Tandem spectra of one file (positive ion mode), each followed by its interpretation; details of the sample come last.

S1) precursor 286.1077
87.9766 4
91.0538 4 C7H7+ (loss of C9H9NO4)
118.0647 18 C8H8N+ (loss of C8H8O4)
119.0726 100 C8H9N+•
195.0798 6 C14H11O+ (loss of C2H5NO3)
199.0748 8 C13H11O2+ (loss of C3H5NO2)
223.0750 18 C15H11O2+ (loss of CH5NO2)
227.0699 6 C14H11O3+ (loss of C2H5NO)
240.1015 28 C15H14NO2+ (loss of CH2O2)
269.0804 4 C16H13O4+ (loss of NH3)
Result: Ion C16H16NO4+, likely [M+H]+ of C16H15NO4; structure open. (p = 0.82). tR 6.7 min. Energy setting: 35.
Ranked candidates for C16H15NO4 [M+H]+: NC(Cc1ccc(Oc2ccc(C=O)cc2)cc1)C(=O)O (in silico): 0.18 | other: 0.82

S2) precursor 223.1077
59.0601 52 C2H7N2+ (loss of C9H8O3)
91.0538 95 C7H7+ (loss of C4H8N2O3)
95.0487 51 C6H7O+ (loss of C5H8N2O2)
98.9749 62
107.0487 24 C7H7O+ (loss of C4H8N2O2)
116.9855 26
119.0487 69 C8H7O+ (loss of C3H8N2O2)
123.0436 76 C7H7O2+ (loss of C4H8N2O)
136.0752 100 C8H10NO+ (loss of C3H5NO2)
165.0541 27 C9H9O3+ (loss of C2H6N2)
Result: Ion C11H15N2O3+, likely [M+H]+ of C11H14N2O3; structure open. Class: Carboxylic acids and derivatives. (p = 1.00). tR 6.8 min. Energy setting: 35.
Ranked candidates for C11H14N2O3 [M+H]+: CC(N)=NC(Cc1ccc(O)cc1)C(=O)O (in silico): 0.18 | other: 0.82

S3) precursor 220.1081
72.0440 7 C3H6NO+ (loss of C8H8N2O)
89.0342 12 C2H5N2O2+ (loss of C9H9N)
130.0647 100 C9H8N+ (loss of C2H6N2O2)
145.0756 19 C9H9N2+ (loss of C2H5NO2)
149.0957 9 C10H13O+ (loss of CHN3O)
157.0755 91 C10H9N2+ (loss of CH5NO2)
174.1021 15 C10H12N3+ (loss of CH2O2)
185.0705 31 C11H9N2O+ (loss of H2O + NH3)
203.0809 39 C11H11N2O2+ (loss of NH3)
220.1074 25 C11H14N3O2+ (precursor)
Result: Ion C11H14N3O2+, likely [M+H]+ of C11H13N3O2; structure open. (p = 0.96). tR 6.8 min. Energy setting: 35.

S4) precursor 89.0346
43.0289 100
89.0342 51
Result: Ion C2H5N2O2+, likely [M+H]+ of C2H4N2O2; structure open. (p = 0.99). tR 6.8 min. Energy setting: 35.

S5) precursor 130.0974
41.0384 5 C3H5+ (loss of C2H7N3O)
42.0337 5 C2H4N+ (loss of C3H8N2O)
57.0697 6 C4H9+ (loss of CH3N3O)
70.0648 100 C4H8N+ (loss of CH4N2O)
71.0488 4 C4H7O+ (loss of CH5N3)
84.0805 95
Result: The ion is C5H12N3O+. (p = 1.00). tR 6.8 min. Energy setting: 35.
Ranked candidates for C5H11N3O [M+H]+: 4-guanidinobutanal, N=C(N)NCCCC=O: 0.09 | 2-hydroxypyrrolidine-1-carboximidamide, N=C(N)N1CCCC1O: 0.04 | other: 0.87

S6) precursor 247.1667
83.0601 4 C4H7N2+ (loss of C8H12N4)
118.0859 12
124.0865 100 C6H10N3+ (loss of C6H9N3)
Result: The ion is C12H19N6+. (p = 0.96). tR 6.8 min. Energy setting: 35.

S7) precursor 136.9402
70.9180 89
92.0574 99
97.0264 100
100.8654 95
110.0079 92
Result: Unknown. tR 6.9 min. Energy setting: 35.

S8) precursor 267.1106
62.9602 6
67.0357 6
70.0649 8 C4H8N+ (loss of C7H12KNO3)
94.9292 43
100.0703 7
112.8955 7
114.0910 12 C6H12NO+ (loss of C5H8KNO2)
138.0545 63 C7H8NO2+ (loss of C4H12KNO)
168.9487 8
267.1099 100 C11H20KN2O3+ (precursor)
Result: The ion is C11H20KN2O3+. Another ion of the same compound would help confirm this. (p = 0.97). tR 6.9 min. Energy setting: 35.

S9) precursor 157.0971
70.0649 100 C4H8N+ (loss of C3H5NO2)
111.0915 11 C6H11N2+ (loss of CH2O2)
157.0970 14 C7H13N2O2+ (precursor)
Result: Ion C7H13N2O2+, likely [M+H]+ of C7H12N2O2; structure open. (p = 0.90). tR 7.0 min. Energy setting: 35.
Ranked candidates for C7H12N2O2 [M+H]+: 4-Homoectoine, CC1=NCCCC(C(=O)O)N1: 0.16 | other: 0.84

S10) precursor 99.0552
40.9611 8
42.0337 14 C2H4N+ (loss of C2H3NO)
43.0178 6 C2H3O+ (loss of C2H4N2)
43.0289 5
54.0336 38 C3H4N+ (loss of CH3NO)
55.0176 27 C3H3O+ (loss of CH4N2)
55.0540 5
71.0601 48 C3H7N2+ (loss of CO)
82.0285 35 C4H4NO+ (loss of NH3)
99.0550 100 C4H7N2O+ (precursor)
Result: The ion is C4H7N2O+. (p = 1.00). tR 7.1 min. Energy setting: 35.

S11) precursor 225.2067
44.0493 14 C2H6N+ (loss of C10H19N3)
70.0648 34 C4H8N+ (loss of C8H17N3)
82.0650 6 C5H8N+ (loss of C7H17N3)
96.0804 100 C6H10N+ (loss of C6H15N3)
113.1071 5 C6H13N2+ (loss of C6H12N2)
125.0707 5
167.0312 6
208.1808 6 C12H22N3+ (loss of NH3)
Result: Ion C12H25N4+, likely [M+H]+ of C12H24N4; structure open. (p = 0.90). tR 7.1 min. Energy setting: 35.
Ranked candidates for C12H24N4 [M+H]+: CC1CC2NC(C)NC3NC(C)CC(N1)C23: 0.09 | 5,12-dimethyl-1,4,8,11-tetrazacyclotetradeca-4,11-diene, CC1=NCCNCCC(C)=NCCNCC1: 0.08 | CC1CC2NC(C)CC3NC(C)CC(N1)N32: 0.07 | other: 0.76

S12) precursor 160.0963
44.0492 19
45.0333 4 C2H5O+ (loss of C5H9NO2)
58.0648 68 C3H8N+ (loss of C4H6O3)
70.0648 7
88.0753 100 C4H10NO+ (loss of C3H4O2)
102.0545 6
160.0962 86 C7H14NO3+ (precursor)
Result: Level 3: C7H13NO3 | [M+H]+ | Betonicine or isomer | C[N+]1(C)CC(O)CC1C(=O)[O-]. tR 7.1 min. Energy setting: 35.

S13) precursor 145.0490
43.0177 18 C2H3O+ (loss of C4H6O3)
57.0333 5 C3H5O+ (loss of C3H4O3)
58.0649 6
62.9288 27
85.0281 100 C4H5O2+ (loss of C2H4O2)
Result: The ion is C6H9O4+. (p = 0.95). tR 7.2 min. Energy setting: 35.

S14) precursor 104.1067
58.0649 100 C3H8N+ (loss of C2H6O)
Result: The ion is C5H14NO+. (p = 1.00). tR 7.2 min. Energy setting: 35.

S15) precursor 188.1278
58.0650 100 C3H8N+ (loss of C6H10O3)
114.0912 10 C6H12NO+ (loss of C3H6O2)
188.1281 19 C9H18NO3+ (precursor)
Result: The ion is C9H18NO3+. (p = 0.99). tR 7.2 min. Energy setting: 35.

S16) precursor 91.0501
45.0445 50
46.0286 5 CH4NO+ (loss of CH3NO)
47.0126 15 CH3O2+ (loss of CH4N2)
65.0383 6
73.0393 100 C2H5N2O+ (loss of H2O)
91.0499 67 C2H7N2O2+ (precursor)
91.0537 17
Result: Ion C2H7N2O2+, likely [M+H]+ of C2H6N2O2; structure open. (p = 0.95). tR 7.2 min. Energy setting: 35.
Ranked candidates for C2H6N2O2 [M+H]+: 2-hydrazinylacetic acid, NNCC(=O)O: 0.10 | 2,2-dihydroxyethanimidamide, N=C(N)C(O)O: 0.04 | other: 0.86

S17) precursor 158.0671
44.0129 7 CH2NO+ (loss of C3H6N4O)
55.0288 40 C2H3N2+ (loss of C2H5N3O2)
58.0649 6
61.0394 100
71.0237 10 C2H3N2O+ (loss of C2H5N3O)
72.0553 24
98.0346 83 C3H4N3O+ (loss of CH4N2O)
115.0611 14
Result: Ion C4H8N5O2+, likely [M+H]+ of C4H7N5O2; structure open. (p = 0.99). tR 7.2 min. Energy setting: 35.
Ranked candidates for C4H7N5O2 [M+H]+: NC(=O)NC1N=CNC(=O)N1 (in silico): 0.10 | NC(=O)NC1NC(=O)N=C1N (in silico): 0.04 | O=C1NNC2NC(=O)NC2N1 (in silico): 0.03 | other: 0.83

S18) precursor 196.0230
42.0337 33 C2H4N+ (loss of C2H3KN4O2)
45.0333 100
46.0367 23
73.0282 82
89.0595 25
90.0631 25
109.0754 19
Result: Ion C4H7KN5O2+, likely [M+K]+ of C4H7N5O2; structure open. Another ion of the same compound would help confirm this. (p = 0.92). tR 7.2 min. Energy setting: 35.

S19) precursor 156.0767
42.0337 59
44.0493 12
69.0445 100 C3H5N2+ (loss of C3H5NO2)
70.0285 5 C3H4NO+ (loss of C3H6N2O)
81.0444 11 C4H5N2+ (loss of C2H5NO2)
83.0601 15 C4H7N2+ (loss of C2H3NO2)
86.0961 8
88.0390 53 C3H6NO2+ (loss of C3H4N2)
97.0506 19
110.0709 30 C5H8N3+ (loss of CH2O2)
Result: Formula C6H9N3O2, ion [M+H]+. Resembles 3-(1-Pyrazolyl)-alanine (C(N)(Cn1cccn1)C(=O)O) but not peak for peak; possibly an isomer. tR 7.2 min. Energy setting: 35.

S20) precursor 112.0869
41.0384 15 C3H5+ (loss of C2H5N3)
43.0289 7
68.0492 25 C4H6N+ (loss of CH4N2)
69.0332 6
70.0397 4
83.0601 11 C4H7N2+ (loss of CH3N)
95.0600 100 C5H7N2+ (loss of NH3)
112.0866 13 C5H10N3+ (precursor)
Result: [M+H]+ of Histamine (C5H9N3); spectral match. c1(CCN)c[nH]cn1. tR 7.2 min. Energy setting: 35.

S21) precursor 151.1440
45.0333 11 C2H5O+ (loss of C4H14N2O)
58.0649 16 C3H8N+ (loss of C3H11NO2)
59.0727 23
76.0754 100 C3H10NO+ (loss of C3H9NO)
Result: The ion is C6H19N2O2+. (p = 1.00). tR 7.3 min. Energy setting: 35.

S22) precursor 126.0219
44.0493 100 C2H6N+ (loss of H2O3S)
61.0916 7
62.0884 27
108.0110 15 C2H6NO2S+ (loss of H2O)
126.0216 17 C2H8NO3S+ (precursor)
Result: Best structure, with high confidence: Taurine, NCCS(=O)(=O)O (C2H7NO3S, [M+H]+). Class: Organic sulfonic acids and derivatives. (p = 0.97). tR 7.4 min. Energy setting: 35.
Ranked candidates for C2H7NO3S [M+H]+: Taurine, NCCS(=O)(=O)O: 0.97 | other: 0.03

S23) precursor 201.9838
47.9900 4
55.0176 5 C3H3O+ (loss of H5NO4S2)
58.9948 4
74.0056 100 C2H4NS+ (loss of CH4O5S)
76.0213 5
92.0161 6 C2H6NOS+ (loss of CH2O4S)
120.0110 45 C3H6NO2S+ (loss of H2O3S)
Result: Formula C3H7NO5S2, ion [M+H]+. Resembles Cysteine-S-sulfate (NC(CSS(=O)(=O)O)C(=O)O) but not peak for peak; possibly an isomer. tR 7.7 min. Energy setting: 35.

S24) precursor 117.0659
42.0337 100 C2H4N+ (loss of C2H5NO2)
71.0601 44 C3H7N2+ (loss of CH2O2)
72.0441 9 C3H6NO+ (loss of CH3NO)
76.0390 22 C2H6NO2+ (loss of C2H3N)
100.0389 6 C4H6NO2+ (loss of NH3)
117.0654 15 C4H9N2O2+ (precursor)
Result: Ion C4H9N2O2+, likely [M+H]+ of C4H8N2O2; structure open. (p = 0.99). tR 7.7 min. Energy setting: 35.
Ranked candidates for C4H8N2O2 [M+H]+: 2-(1-aminoethylideneamino)acetic acid, CC(N)=NCC(=O)O: 0.47 | other: 0.53

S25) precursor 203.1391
58.0649 5 C3H8N+ (loss of C6H11NO3)
62.9815 7
98.0597 4 C5H8NO+ (loss of C4H11NO2)
100.0753 100 C5H10NO+ (loss of C4H9NO2)
126.0910 6 C7H12NO+ (loss of C2H7NO2)
Result: Ion C9H19N2O3+, likely [M+H]+ of C9H18N2O3; structure open. (p = 0.97). tR 7.8 min. Energy setting: 35.
Ranked candidates for C9H18N2O3 [M+H]+: N-Acetylisoputreanine, CC(=O)NCCCNCCCC(=O)O: 0.55 | other: 0.45

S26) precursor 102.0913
42.0336 12 C2H4N+ (loss of C3H8O)
43.0177 64 C2H3O+ (loss of C3H9N)
58.0649 100 C3H8N+ (loss of C2H4O)
59.0727 44
61.0281 68
102.0910 55 C5H12NO+ (precursor)
Result: The ion is C5H12NO+. May be an in-source fragment. (p = 1.00). tR 8.0 min. Energy setting: 35.

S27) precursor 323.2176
60.0805 6 C3H10N+
103.0385 9 C4H7O3+
162.1119 100 C7H16NO3+ (loss of C7H15NO3)
Result: The ion is C14H31N2O6+. (p = 1.00). tR 8.0 min. Energy setting: 35.

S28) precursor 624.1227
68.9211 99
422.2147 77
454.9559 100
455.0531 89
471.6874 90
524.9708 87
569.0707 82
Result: Unknown. tR 8.0 min. Energy setting: 35.

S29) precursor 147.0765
42.0336 55 C2H4N+ (loss of C3H7NO3)
56.0492 22 C3H6N+ (loss of C2H5NO3)
60.0441 100 C2H6NO+ (loss of C3H5NO2)
64.9269 18
84.0440 39 C4H6NO+ (loss of CH5NO2)
88.0389 10 C3H6NO2+ (loss of C2H5NO)
101.0704 8 C4H9N2O+ (loss of CH2O2)
106.0493 10 C3H8NO3+ (loss of C2H3N)
130.0493 8 C5H8NO3+ (loss of NH3)
147.0761 10 C5H11N2O3+ (precursor)
Result: Ion C5H11N2O3+, likely [M+H]+ of C5H10N2O3; structure open. Class: Carboxylic acids and derivatives. (p = 0.96). tR 8.0 min. Energy setting: 35.
Ranked candidates for C5H10N2O3 [M+H]+: 2-(1-aminoethylideneamino)-3-hydroxypropanoic acid, CC(N)=NC(CO)C(=O)O: 0.31 | ethanimidoyl 2-amino-2-hydroxypropanoate, CC(=N)OC(=O)C(C)(N)O: 0.05 | CC(=N)OCC(N)C(=O)O (in silico): 0.04 | other: 0.60

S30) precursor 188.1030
56.0492 4 C3H6N+ (loss of C4H8N2O3)
59.0601 5 C2H7N2+ (loss of C5H7NO3)
60.0441 5 C2H6NO+ (loss of C5H8N2O2)
84.0440 100 C4H6NO+ (loss of C3H8N2O2)
130.0493 8 C5H8NO3+ (loss of C2H6N2)
171.0759 5 C7H11N2O3+ (loss of NH3)
Result: Ion C7H14N3O3+, likely [M+H]+ of C7H13N3O3; structure open. Class: Carboxylic acids and derivatives. (p = 0.97). tR 8.0 min. Energy setting: 35.
Ranked candidates for C7H13N3O3 [M+H]+: CC(=N)NC(=O)CCC(N)C(=O)O (in silico): 0.16 | 5-amino-2-(1-aminoethylideneamino)-5-oxopentanoic acid, CC(N)=NC(CCC(N)=O)C(=O)O: 0.06 | N-acetyl-2-aminopentanediamide, CC(=O)NC(=O)C(N)CCC(N)=O: 0.05 | CC(=O)NC(CCC(=N)N)C(=O)O (in silico): 0.04 | other: 0.69

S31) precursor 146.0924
43.0177 59 C2H3O+ (loss of C3H9N3O)
45.0333 38 C2H5O+ (loss of C3H7N3O)
55.0540 10
60.0554 31
69.0331 21 C4H5O+ (loss of CH7N3O)
72.0805 18 C4H10N+ (loss of CH2N2O2)
86.0597 88 C4H8NO+ (loss of CH4N2O)
87.0437 100 C4H7O2+ (loss of CH5N3)
104.9919 47
146.0920 30 C5H12N3O2+ (precursor)
Result: Tentative: 4-guanidinobutanoic acid (C5H11N3O2, [M+H]+), OC(=O)CCCNC(=N)N, or a close isomer. tR 8.1 min. Energy setting: 35.

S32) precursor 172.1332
46.0649 6 C2H8N+ (loss of C7H10O2)
55.0540 5 C4H7+ (loss of C5H11NO2)
58.0648 100 C3H8N+ (loss of C6H10O2)
67.0540 7 C5H7+ (loss of C4H11NO2)
81.0696 6 C6H9+ (loss of C3H9NO2)
83.0727 8
84.0804 6 C5H10N+ (loss of C4H8O2)
98.0959 12 C6H12N+ (loss of C3H6O2)
114.0910 5 C6H12NO+ (loss of C3H6O)
172.1326 98 C9H18NO2+ (precursor)
Result: The ion is C9H18NO2+. (p = 0.99). tR 8.1 min. Energy setting: 35.

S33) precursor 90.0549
44.0493 100 C2H6N+ (loss of CH2O2)
Result: The ion is C3H8NO2+. May be an in-source fragment. (p = 1.00). tR 8.1 min. Energy setting: 35.

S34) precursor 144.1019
58.0649 100 C3H8N+ (loss of C4H6O2)
59.0727 39
144.1015 22 C7H14NO2+ (precursor)
Result: The ion is C7H14NO2+. (p = 1.00). tR 8.1 min. Energy setting: 35.
Ranked candidates for C7H14NO2 [M]+: trimethyl-(2-oxooxolan-3-yl)azanium, C[N+](C)(C)C1CCOC1=O: 0.15 | 4-(trimethylammonio)but-2-enoate, C[N+](C)(C)CC=CC(=O)O: 0.07 | other: 0.78

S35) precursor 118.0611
43.0289 79
55.0288 34 C2H3N2+ (loss of CH5NO2)
58.0649 36
72.0553 100
72.0805 42
73.0393 24 C2H5N2O+ (loss of CH3NO)
76.0390 63 C2H6NO2+ (loss of CH2N2)
86.0961 70
101.0342 20 C3H5N2O2+ (loss of NH3)
118.0607 37 C3H8N3O2+ (precursor)
Result: Ion C3H8N3O2+, likely [M+H]+ of C3H7N3O2; structure open. (p = 0.94). tR 8.2 min. Energy setting: 35.

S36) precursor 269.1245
72.0441 8 C3H6NO+ (loss of C8H11N3O3)
95.0600 4 C5H7N2+ (loss of C6H10N2O4)
104.9919 23
110.0709 100 C5H8N3+ histidine immonium
114.0546 9 C5H8NO2+ (loss of C6H9N3O2)
156.0763 33 C6H10N3O2+ (loss of C5H7NO2)
Result: Neutral formula C11H16N4O4 ([M+H]+); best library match N-Acetyl-L-carnosine, SMILES CC(=O)NCCC(=O)NC(Cc1cnc[nH]1)C(=O)O. tR 8.2 min. Energy setting: 35.

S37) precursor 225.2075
44.0493 12 C2H6N+ (loss of C10H19N3)
70.0648 37 C4H8N+ (loss of C8H17N3)
82.0648 6 C5H8N+ (loss of C7H17N3)
96.0804 100 C6H10N+ (loss of C6H15N3)
139.1228 5 C8H15N2+ (loss of C4H10N2)
208.1804 6 C12H22N3+ (loss of NH3)
Result: Ion C12H25N4+, likely [M+H]+ of C12H24N4; structure open. (p = 0.91). tR 8.2 min. Energy setting: 35.
Ranked candidates for C12H24N4 [M+H]+: CC1CC2NC(C)NC3NC(C)CC(N1)C23: 0.16 | 5,12-dimethyl-1,4,8,11-tetrazacyclotetradeca-4,11-diene, CC1=NCCNCCC(C)=NCCNCC1: 0.08 | CC1CC2NC(C)CC3NC(C)CC(N1)N32: 0.07 | other: 0.69

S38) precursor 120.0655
56.0492 100 C3H6N+ (loss of CH2O2 + H2O)
57.0332 7 C3H5O+ (loss of CH5NO2)
74.0597 82 C3H8NO+ (loss of CH2O2)
102.0546 11 C4H8NO2+ (loss of H2O)
Result: Ion C4H10NO3+, likely [M+H]+ of C4H9NO3; structure open. (p = 1.00). tR 8.2 min. Energy setting: 35.
Ranked candidates for C4H9NO3 [M+H]+: threonine, CC(O)C(N)C(=O)O: 0.14 | other: 0.86

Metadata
Species: Homo sapiens
Acquired on: Thermo Orbitrap Fusion Lumos Tribrid
This injection: time: day 28 after CAR T infusion; clinical group: leukemia, long-term responder to CD19 CAR T therapy; material: bone marrow serum; method: HILIC positive; treatment: CD19 CAR T cell therapy; sample source: Bone marrow serum
Title: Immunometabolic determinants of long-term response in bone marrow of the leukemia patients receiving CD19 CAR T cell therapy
